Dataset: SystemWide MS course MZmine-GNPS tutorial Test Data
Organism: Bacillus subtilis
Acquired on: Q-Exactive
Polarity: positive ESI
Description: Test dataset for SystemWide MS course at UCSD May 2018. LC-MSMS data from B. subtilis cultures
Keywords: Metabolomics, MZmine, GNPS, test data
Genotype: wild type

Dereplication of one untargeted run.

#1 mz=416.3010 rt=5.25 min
strong (>30%): 148.0605 [C5H10NO4+] 130.0500 [C5H8NO3+] 102.0550 [C4H8NO2+] 84.0446 [C4H6NO+]
medium (5-30%): 398.2904 [C22H40NO5+ (H2O lost)] 97.1013 [C7H13+]
weak (<5%): 416.2998 [C22H42NO6+ precursor] 83.0855 [C6H11+]
-> Likely formula C22H41NO6 ([M+H]+, ion C22H42NO6+). Class: Carboxylic acids and derivatives.
Candidates for C22H41NO6 [M+H]+, with the chance of each: CCCCCCCCCCCCCCC(O)CC(=O)NC(CCC(=O)O)C(=O)O (in silico): 19% | something else: 81%

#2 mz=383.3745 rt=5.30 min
strong (>30%): 383.3744 [C22H47N4O+ precursor]
medium (5-30%): 366.3479 [C22H44N3O+ (NH3 lost)] 324.3260 [C21H42NO+ (CH5N3 lost)] 323.3417 [C21H43N2+ (CH4N2O lost)] 114.1026 [C5H12N3+]
weak (<5%): 341.3531 [C21H45N2O+ (CH2N2 lost)] 115.0866 [C5H11N2O+] 97.0759 [C5H9N2+] 95.0852 [C7H11+]
-> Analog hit: a known compound | CCCCCCCCCCCCCCCC(=O)NCCCCN=C(N)N | [M+H]+ | delta +14.0157 | +CH2. That gives C22H46N4O ([M+H]+). Most simply one more CH2 (methylated form or homolog), position undetermined.

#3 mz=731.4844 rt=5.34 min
strong (>30%): 195.0030 [C3H9NaO6P+]
medium (5-30%): 731.4832 [C37H73NaO10P+ precursor] 537.4883 [C34H65O4+]
weak (<5%): 95.0855 [C7H11+]
-> Likely formula C37H73O10P ([M+Na]+, ion C37H73NaO10P+). Class: Glycerophospholipids.

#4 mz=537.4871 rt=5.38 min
strong (>30%): 537.4875 [C34H65O4+ precursor] 109.1012 [C8H13+] 95.0855 [C7H11+] 81.0701 [C6H9+]
medium (5-30%): 137.1324 [C10H17+] 123.1168 [C9H15+] 111.1168 [C8H15+] 97.1012 [C7H13+] 85.1013 [C6H13+] 83.0857 [C6H11+]
weak (<5%): 447.3463 239.2372 [C16H31O+] 151.1484 [C11H19+] 125.1325 [C9H17+]
-> Level 4: C34H65O4+.

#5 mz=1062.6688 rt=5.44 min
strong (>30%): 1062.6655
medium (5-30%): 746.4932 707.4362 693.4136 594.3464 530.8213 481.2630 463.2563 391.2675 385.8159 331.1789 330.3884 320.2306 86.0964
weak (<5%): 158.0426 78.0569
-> Unassigned.

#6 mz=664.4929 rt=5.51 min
strong (>30%): 523.4721 [C33H63O4+]
medium (5-30%): 268.2632 [C17H34NO+] 123.1151 111.1152 109.0995 97.0997 95.0840 83.0842 81.0687
weak (<5%): 137.1323 [C10H17+] 85.0999
-> Level 3: PE 30:0 | C35H70NO8P | [M+H]+.

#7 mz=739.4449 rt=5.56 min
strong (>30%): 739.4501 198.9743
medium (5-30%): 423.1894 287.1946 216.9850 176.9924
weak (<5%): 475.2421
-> Unknown.

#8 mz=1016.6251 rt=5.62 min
strong (>30%): 1016.6263 [C50H87N7NaO13+ precursor]
medium (5-30%): 917.5608 [C47H77N6O12+ (C3H10NNaO lost)] 804.4764 [C41H66N5O11+] 786.4599 714.4797 594.3488 481.2642 463.2528 391.2682 365.2534 320.2317 [C16H31N3NaO2+]
weak (<5%): 943.6802 693.4176 688.4705 643.4437 580.3307 544.3701 475.7085 377.2541 375.2740 366.2347 [C14H32N5O6+] 253.1533
-> Likely formula C50H87N7O13 ([M+Na]+, ion C50H87N7NaO13+). Class: Peptidomimetics.
Candidates for C50H87N7O13 [M+Na]+, with the chance of each: CC(C)CCCCCCCC1CC(=O)NC(CCC(=O)O)C(=O)NC(CC(C)C)C(=O)NC(CC(C)C)C(=O)NC(C(C)C)C(=O)NC(CC(=O)O)C(=O)NC(CC(C)C)C(=O)NC(C(C)C)C(=O)O1: 43% | CCC(C)CCCCCCC1CC(=O)NC(CCC(=O)O)C(=O)NC(CC(C)C)C(=O)NC(CC(C)C)C(=O)NC(C(C)C)C(=O)NC(CC(=O)O)C(=O)NC(CC(C)C)C(=O)NC(C(C)C)C(=O)O1: 6% | something else: 51%

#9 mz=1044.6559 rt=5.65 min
strong (>30%): 1044.6576 [C52H91N7NaO13+ precursor]
medium (5-30%): 931.5739 800.4791 728.4945 707.4312 657.4573 594.3473 481.2632 463.2529 391.2682 320.2305 [C16H31N3NaO2+]
weak (<5%): 972.6762 818.4870 702.4814 558.3907 445.3057 375.2737 368.1801 366.2382 365.2530 360.2155 267.1671
-> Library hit: Surfactin B; C52H91N7O13; [M+Na]+; CC(C)CCCCCCCCC1CC(=O)NC(CCC(=O)O)C(=O)NC(CC(C)C)C(=O)NC(CC(C)C)C(=O)NC(C(C)C)C(=O)NC(CC(=O)O)C(=O)NC(CC(C)C)C(=O)NC(CC(C)C)C(=O)O1. The spectrum does not place double bonds or branches. (Organic acids and derivatives > Peptidomimetics)

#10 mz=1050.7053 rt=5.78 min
strong (>30%): 199.1804 [C11H23N2O+] 86.0965 [C5H12N+]
medium (5-30%): 699.4654 596.4256 483.3424 [C26H47N2O6+] 465.3308 455.2863 409.2827 370.2585 [C20H36NO5+] 352.2481 [C20H34NO4+] 342.2022 [C16H28N3O5+] 296.1967 [C15H26N3O3+] 245.1852 [C12H25N2O3+] 240.2313 229.1183 [C10H17N2O4+] 227.1756 [C12H23N2O2+] 201.1233 [C9H17N2O3+] 183.1130 [C9H15N2O2+] 154.1593 [C10H20N+] 130.0500 [C5H8NO3+] 102.0549 [C4H8NO2+] 84.0446 [C4H6NO+]
-> Likely formula C54H95N7O13 ([M+H]+, ion C54H96N7O13+). Class: Peptidomimetics.
Candidates for C54H95N7O13 [M+H]+, with the chance of each: CC(C)CCCCCCCCCC1CC(=O)NC(CCC(=O)O)C(=O)NC(CC(C)C)C(=O)NC(CC(C)C)C(=O)NC(CC(C)C)C(=O)NC(CC(=O)O)C(=O)NC(CC(C)C)C(=O)NC(CC(C)C)C(=O)O1 (in silico): 19% | [Ile4,7]Surfactin, CCCCCCCCCCCCC1CC(=O)NC(CCC(=O)O)C(=O)NC(CC(C)C)C(=O)NC(CC(C)C)C(=O)NC(C(C)CC)C(=O)NC(CC(=O)O)C(=O)NC(CC(C)C)C(=O)NC(C(C)CC)C(=O)O1: 3% | something else: 78%

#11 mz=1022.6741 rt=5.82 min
strong (>30%): 86.0965 [C5H12N+]
medium (5-30%): 1022.6647 [C52H92N7O13+ precursor] 671.4341 596.4260 483.3439 441.2721 370.2581 [C20H36NO5+] 352.2497 [C21H30N5+] 342.2025 [C16H28N3O5+] 328.1862 [C15H26N3O5+] 240.2312 231.1704 [C11H23N2O3+] 229.1181 [C10H17N2O4+] 227.1758 [C12H23N2O2+] 213.1602 [C11H21N2O2+] 201.1235 [C9H17N2O3+] 199.1802 [C11H23N2O+] 185.1650 [C10H21N2O+] 183.1126 [C9H15N2O2+] 130.0497 [C5H8NO3+] 102.0551 [C4H8NO2+] 84.0445 [C4H6NO+]
-> Likely formula C52H91N7O13 ([M+H]+, ion C52H92N7O13+). Class: Peptidomimetics.
Candidates for C52H91N7O13 [M+H]+, with the chance of each: CC(C)CCCCCCCCCC1CC(=O)NC(CCC(=O)O)C(=O)NC(CC(C)C)C(=O)NC(CC(C)C)C(=O)NC(C(C)C)C(=O)NC(CC(=O)O)C(=O)NC(CC(C)C)C(=O)NC(C(C)C)C(=O)O1: 44% | CCC(C)CCCCCCCCC1CC(=O)NC(CCC(=O)O)C(=O)NC(CC(C)C)C(=O)NC(CC(C)C)C(=O)NC(C(C)C)C(=O)NC(CC(=O)O)C(=O)NC(CC(C)C)C(=O)NC(C(C)C)C(=O)O1: 12% | CCCCCCCCCCCCCC1OC(=O)C(CC(C)C)NC(=O)C(CC(C)C)NC(=O)C(CC(=O)O)NC(=O)C(C(C)C)NC(=O)C(CC(C)C)NC(=O)C(C(C)C)NC(=O)C(CCC(=O)O)NC1=O: 4% | something else: 40%

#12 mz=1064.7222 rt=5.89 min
strong (>30%): 199.1805 [C11H23N2O+] 86.0965 [C5H12N+]
medium (5-30%): 685.4504 624.4570 511.3741 441.2708 398.2903 380.2796 [C22H38NO4+] 342.2025 [C16H28N3O5+] 328.1859 268.2633 [C17H34NO+] 245.1860 [C12H25N2O3+] 229.1185 [C10H17N2O4+] 227.1756 [C12H23N2O2+] 201.1234 [C9H17N2O3+] 185.1647 [C10H21N2O+] 183.1129 [C9H15N2O2+] 170.1175 [C9H16NO2+] 154.1591 [C10H20N+] 130.0500 [C5H8NO3+] 102.0550 [C4H8NO2+] 84.0445 [C4H6NO+]
-> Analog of Surfactin B (CC(C)CCCCCCCCC1CC(=O)NC(CCC(=O)O)C(=O)NC(CC(C)C)C(=O)NC(CC(C)C)C(=O)NC(C(C)C)C(=O)NC(CC(=O)O)C(=O)NC(CC(C)C)C(=O)NC(CC(C)C)C(=O)O1); mass difference +42.0470, +C3H6. Formula C55H97N7O13, [M+H]+. Probably C3H6 more (longer chain); the site is not known.
